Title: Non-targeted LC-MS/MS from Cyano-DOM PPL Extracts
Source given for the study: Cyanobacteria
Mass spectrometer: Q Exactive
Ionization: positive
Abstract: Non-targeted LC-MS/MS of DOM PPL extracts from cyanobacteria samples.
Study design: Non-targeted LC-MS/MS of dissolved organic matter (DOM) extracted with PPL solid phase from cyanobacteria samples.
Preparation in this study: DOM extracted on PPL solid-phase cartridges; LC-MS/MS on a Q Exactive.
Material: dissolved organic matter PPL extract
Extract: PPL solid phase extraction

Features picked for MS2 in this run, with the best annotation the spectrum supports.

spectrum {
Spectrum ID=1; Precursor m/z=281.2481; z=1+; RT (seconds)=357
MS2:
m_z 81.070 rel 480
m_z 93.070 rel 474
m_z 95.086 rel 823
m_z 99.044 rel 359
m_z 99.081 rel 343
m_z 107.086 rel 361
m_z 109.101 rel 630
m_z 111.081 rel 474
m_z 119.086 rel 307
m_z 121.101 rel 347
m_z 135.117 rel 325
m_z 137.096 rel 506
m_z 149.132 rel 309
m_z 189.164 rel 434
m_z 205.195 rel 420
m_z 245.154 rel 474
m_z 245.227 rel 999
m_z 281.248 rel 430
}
C18H33O2+; most likely C18H32O2 as [M+H]+. No structure assigned. Estimated probability 0.73.
Peak assignments: 81.070 C6H9+; 93.070 C7H9+ (loss of C11H24O2); 95.086 C7H11+ (loss of C11H22O2); 99.044 C5H7O2+ (loss of C13H26); 99.081 C6H11O+ (loss of C12H22O); 107.086 C8H11+ (loss of C10H22O2); 109.101 C8H13+ (loss of C10H20O2); 111.081 C7H11O+ (loss of C11H22O); 119.086 C9H11+ (loss of C9H22O2); 121.101 C9H13+ (loss of C9H20O2); 135.117 C10H15+ (loss of C8H18O2); 137.096 C9H13O+ (loss of C9H20O); 149.132 C11H17+ (loss of C7H16O2); 205.195 C15H25+ (loss of C3H8O2); 245.227 C18H29+ (loss of 2 H2O); 281.248 C18H33O2+ (precursor)

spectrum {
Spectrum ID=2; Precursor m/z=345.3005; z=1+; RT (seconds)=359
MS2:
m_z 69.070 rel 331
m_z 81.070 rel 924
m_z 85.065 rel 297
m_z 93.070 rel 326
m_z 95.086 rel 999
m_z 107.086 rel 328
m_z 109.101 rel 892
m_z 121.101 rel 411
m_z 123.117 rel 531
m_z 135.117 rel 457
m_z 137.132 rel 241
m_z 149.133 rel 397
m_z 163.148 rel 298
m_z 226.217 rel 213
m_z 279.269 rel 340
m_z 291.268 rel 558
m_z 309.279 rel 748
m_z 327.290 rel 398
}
C20H41O4+; most likely C20H40O4 as [M+H]+. No structure assigned. Estimated probability 0.88.
Peak assignments: 69.070 C5H9+; 81.070 C6H9+; 85.065 C5H9O+; 93.070 C7H9+; 95.086 C7H11+; 107.086 C8H11+; 109.101 C8H13+; 121.101 C9H13+; 123.117 C9H15+; 135.117 C10H15+; 137.132 C10H17+; 149.133 C11H17+ (loss of C9H24O4); 163.148 C12H19+ (loss of C8H22O4); 279.269 C19H35O+ (loss of CH6O3); 291.268 C20H35O+ (loss of 3 H2O); 309.279 C20H37O2+ (loss of 2 H2O); 327.290 C20H39O3+ (loss of H2O)

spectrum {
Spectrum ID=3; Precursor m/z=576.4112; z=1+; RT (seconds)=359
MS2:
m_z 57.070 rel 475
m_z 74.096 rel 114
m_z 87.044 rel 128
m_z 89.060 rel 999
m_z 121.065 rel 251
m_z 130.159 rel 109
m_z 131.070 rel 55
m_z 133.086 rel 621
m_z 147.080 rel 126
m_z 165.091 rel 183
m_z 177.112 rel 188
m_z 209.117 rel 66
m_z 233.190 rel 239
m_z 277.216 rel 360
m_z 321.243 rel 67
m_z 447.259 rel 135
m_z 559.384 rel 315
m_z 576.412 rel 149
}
The ion is C30H58NO9+. Estimated probability 1.00.
Peak assignments: 57.070 C4H9+; 87.044 C4H7O2+; 89.060 C4H9O2+; 121.065 C8H9O+; 131.070 C6H11O3+; 133.086 C6H13O3+; 147.080 C10H11O+; 165.091 C10H13O2+; 177.112 C8H17O4+; 209.117 C12H17O3+; 233.190 C16H25O+; 277.216 C18H29O2+; 447.259 C22H39O9+ (loss of C8H19N); 559.384 C30H55O9+ (loss of NH3); 576.412 C30H58NO9+ (precursor)
